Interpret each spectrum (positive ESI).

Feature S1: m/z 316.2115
57.0698 (4) C4H9+; 60.0808 (6) C3H10N+; 81.0698 (6) C6H9+; 84.0807 (5) C5H10N+;
85.0283 (59) C4H5O2+; 85.0647 (7) C5H9O+; 102.0911 (64) C5H12NO+; 115.0388 (9) C5H7O3+;
123.1166 (24) C9H15+; 159.0648 (24) C7H11O4+; 176.0913 (34) C7H14NO4+; 184.1691 (6) C11H22NO+;
216.1226 (100) C10H18NO4+; 316.2111 (34) C16H30NO5+ precursor
-> CAR 9:1;O, C16H29NO5, [M+H]+; acylcarnitine by its class-specific fragments. Only the carbons, unsaturation and extra oxygens of the chain are known. It comes off at 579 s.

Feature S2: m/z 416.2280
81.0697 (6) C6H9+; 84.0806 (5) C5H10N+; 102.0912 (5) C5H12NO+; 123.1166 (45) C9H15+;
159.0649 (10) C7H11O4+; 176.0918 (6) C7H14NO4+; 202.1070 (64) C9H16NO4+; 216.1227 (100) C10H18NO4+;
416.2269 (17) C20H34NO8+ precursor
-> Ion C20H34NO8+, likely [M+H]+ of C20H33NO8; structure open. It comes off at 439 s.

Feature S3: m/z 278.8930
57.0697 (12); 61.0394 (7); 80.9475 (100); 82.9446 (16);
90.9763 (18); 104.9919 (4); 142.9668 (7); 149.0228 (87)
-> Unassigned. It comes off at 442 s.

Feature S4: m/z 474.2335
81.0698 (5) C6H9+; 102.0909 (9) C5H12NO+; 123.1164 (37) C9H15+; 159.0646 (16) C7H11O4+;
176.0911 (9) C7H14NO4+; 203.0544 (4) C8H11O6+; 216.1227 (100) C10H18NO4+; 220.0814 (5) C8H14NO6+;
260.1128 (83) C11H18NO6+; 260.1434 (6) C19H18N+; 474.2353 (16) C22H36NO10+ precursor
-> Tentative composition C22H36NO10+. It comes off at 574 s.

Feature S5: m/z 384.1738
59.0489 (5); 158.1169 (11) C8H16NO2+; 221.1069 (5) C15H13N2+; 253.0790 (100) C15H13N2S+;
279.0944 (14) C17H15N2S+; 384.1741 (21) C21H26N3O2S+ precursor
-> C21H25N3O2S, seen as [M+H]+. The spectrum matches Quetiapine, OCCOCCN1CCN(C2=Nc3ccccc3Sc3ccccc32)CC1 (MSI level 2). It comes off at 580 s.

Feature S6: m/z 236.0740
57.0697 (16) C4H9+; 76.9279 (4); 95.0488 (100) C6H7O+; 96.0878 (5);
105.0441 (12); 140.0290 (4); 141.0000 (57) C6H5O2S+ (C6H9N lost); 176.1206 (4);
180.1077 (10); 192.1996 (5); 219.0467 (48) C12H11O2S+ (NH3 lost)
-> Composition C12H14NO2S+; not identified further. It comes off at 534 s.

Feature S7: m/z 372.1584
73.0465 (24); 91.0571 (21); 101.0594 (15); 102.0911 (20) C5H12NO+;
111.0437 (17); 123.1165 (40) C9H15+; 129.0542 (16); 143.0937 (25);
158.1172 (26); 176.0814 (100) C9H10N3O+ (*CCCn1nc2ccccn2c1=O); 202.1068 (18); 216.1226 (43);
286.0095 (13); 372.1587 (33) C19H23ClN5O+ precursor
-> [M+H]+ of C19H22ClN5O: Trazodone, O=c1n(CCCN2CCN(c3cccc(Cl)c3)CC2)nc2ccccn12. It comes off at 450 s.
Possible structures for C19H22ClN5O [M+H]+ (probability): Trazodone, O=c1n(CCCN2CCN(c3cccc(Cl)c3)CC2)nc2ccccn12 93% | other 7%

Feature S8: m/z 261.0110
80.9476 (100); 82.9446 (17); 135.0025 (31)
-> Not annotated. It comes off at 539 s.

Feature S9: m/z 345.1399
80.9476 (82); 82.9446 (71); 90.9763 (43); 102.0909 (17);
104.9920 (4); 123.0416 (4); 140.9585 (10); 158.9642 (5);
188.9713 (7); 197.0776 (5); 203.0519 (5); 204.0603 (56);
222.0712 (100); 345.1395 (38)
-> Not annotated. It comes off at 467 s.

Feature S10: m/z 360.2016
80.9477 (9); 84.0806 (8) C5H10N+; 99.0435 (34) C5H7O2+; 100.0471 (14);
102.0909 (100) C5H12NO+; 115.0744 (7) C6H11O2+; 123.1163 (34) C9H15+; 142.0855 (17) C7H12NO2+;
159.0645 (35) C7H11O4+; 163.0745 (9) C10H11O2+; 176.0917 (7) C7H14NO4+; 216.1224 (35) C10H18NO4+;
260.1129 (13) C11H18NO6+; 360.1996 (14) C17H30NO7+ precursor
-> Composition C17H30NO7+; not identified further. It comes off at 557 s.

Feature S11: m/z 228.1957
55.0541 (43) C4H7+; 67.0541 (26) C5H7+; 68.0574 (14); 69.0697 (28) C5H9+;
81.0696 (28) C6H9+; 82.0730 (13); 83.0852 (26) C6H11+; 84.0885 (12);
95.0852 (56) C7H11+; 96.0885 (49); 100.0754 (100) C5H10NO+; 109.1008 (25) C8H13+;
110.1041 (25); 114.0910 (16) C6H12NO+
-> Composition C13H26NO2+; not identified further. It comes off at 579 s.

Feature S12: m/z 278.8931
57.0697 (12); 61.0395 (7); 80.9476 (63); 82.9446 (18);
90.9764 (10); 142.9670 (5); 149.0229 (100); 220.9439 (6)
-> Unassigned. It comes off at 552 s.

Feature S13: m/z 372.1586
73.0466 (21); 91.0570 (15); 101.0593 (13); 102.0909 (17) C5H12NO+;
111.0435 (11); 123.1165 (37) C9H15+; 129.0542 (12); 143.0938 (28);
148.0503 (11) C7H6N3O+ (*Cn1nc2ccccn2c1=O); 158.1170 (17); 176.0814 (100) C9H10N3O+ (*CCCn1nc2ccccn2c1=O); 202.1070 (18);
216.1226 (32); 372.1586 (37) C19H23ClN5O+ precursor
-> [M+H]+ of C19H22ClN5O: Trazodone, O=c1n(CCCN2CCN(c3cccc(Cl)c3)CC2)nc2ccccn12. It comes off at 496 s.
Possible structures for C19H22ClN5O [M+H]+ (probability): Trazodone, O=c1n(CCCN2CCN(c3cccc(Cl)c3)CC2)nc2ccccn12 93% | other 7%

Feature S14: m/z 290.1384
81.0696 (5); 82.0648 (6) C5H8N+; 102.0910 (4); 105.0333 (13) C7H5O+;
123.1168 (4); 124.1119 (4) C8H14N+; 148.0955 (5); 168.1017 (100) C9H14NO2+;
169.0857 (4); 202.1068 (5); 290.1391 (15) C16H20NO4+ precursor
-> Level 3: C16H19NO4 | [M+H]+ | Benzoylecgonine or isomer | CN1C2CCC1C(C(=O)O)C(OC(=O)c1ccccc1)C2. It comes off at 576 s.

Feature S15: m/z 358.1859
55.0179 (5) C3H3O+; 81.0699 (4) C6H9+; 99.0439 (100) C5H7O2+; 102.0912 (18);
123.1167 (13) C9H15+; 144.1012 (5); 144.1379 (7); 164.0290 (4);
218.1377 (5) C10H20NO4+; 258.1696 (20) C13H24NO4+; 269.1382 (5) C14H21O5+ (C3H7NO2 lost)
-> Composition C17H28NO7+; not identified further. Class: Carboxylic acids and derivatives. It comes off at 442 s.

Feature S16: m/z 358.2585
55.0178 (5) C3H3O+; 99.0439 (100) C5H7O2+; 102.0912 (12) C5H12NO+; 123.1166 (8) C9H15+;
144.1380 (9) C8H18NO+; 225.1120 (4); 258.1701 (14) C13H24NO4+; 269.1382 (6);
358.2589 (8) C19H36NO5+ precursor
-> Tentative composition C19H36NO5+. It comes off at 575 s.

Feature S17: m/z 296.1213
57.0697 (12) C4H9+; 70.0647 (18) C4H8N+; 73.0465 (62); 74.0460 (10);
87.0436 (12); 91.0569 (58) C4H11S+; 92.0564 (13); 210.0359 (24) C13H8NS+ (C4H10N2 lost);
225.0421 (46); 226.0424 (100) C12H8N3S+ (C5H10 lost); 227.0627 (15) C13H11N2S+ (C4H7N lost); 228.0212 (15);
253.0787 (38) C15H13N2S+ (C2H5N lost); 296.1207 (74) C17H18N3S+ precursor
-> [M+H]+ of C17H17N3S: c1ccc2c(c1)N=C(N1CCNCC1)c1ccccc1S2, or an isomer much like it. It comes off at 580 s.
Possible structures for C17H17N3S [M+H]+ (probability): c1ccc2c(c1)N=C(N1CCNCC1)c1ccccc1S2 35% | other 65%

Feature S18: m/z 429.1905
69.0334 (8) C4H5O+; 73.0467 (4); 81.0334 (4) C5H5O+; 98.9840 (10);
99.0440 (4) C5H7O2+; 105.0697 (6) C8H9+; 119.0853 (67) C9H11+; 129.0543 (5) C6H9O3+;
133.0645 (100) C9H9O+; 204.1312 (4); 265.1225 (6) C18H17O2+; 359.0290 (5)
-> Composition C24H29O7+; not identified further. Another ion of the same compound would help confirm this. It comes off at 581 s.

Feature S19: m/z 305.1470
66.0993 (4); 98.0434 (4); 99.0438 (39) C5H7O2+; 164.0680 (100) C7H11NNaO2+;
165.0713 (83); 169.9858 (6); 170.8784 (5); 176.0664 (8);
187.8399 (4)
-> Composition C14H22N2NaO4+; not identified further. It comes off at 473 s.

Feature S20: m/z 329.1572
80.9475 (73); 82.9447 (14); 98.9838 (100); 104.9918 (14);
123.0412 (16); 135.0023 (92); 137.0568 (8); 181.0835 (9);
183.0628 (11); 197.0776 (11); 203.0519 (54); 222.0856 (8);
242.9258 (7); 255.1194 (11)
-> No annotation. It comes off at 512 s.

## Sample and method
Source: Homo sapiens
Acquired on: Orbitrap Eclipse
Sample: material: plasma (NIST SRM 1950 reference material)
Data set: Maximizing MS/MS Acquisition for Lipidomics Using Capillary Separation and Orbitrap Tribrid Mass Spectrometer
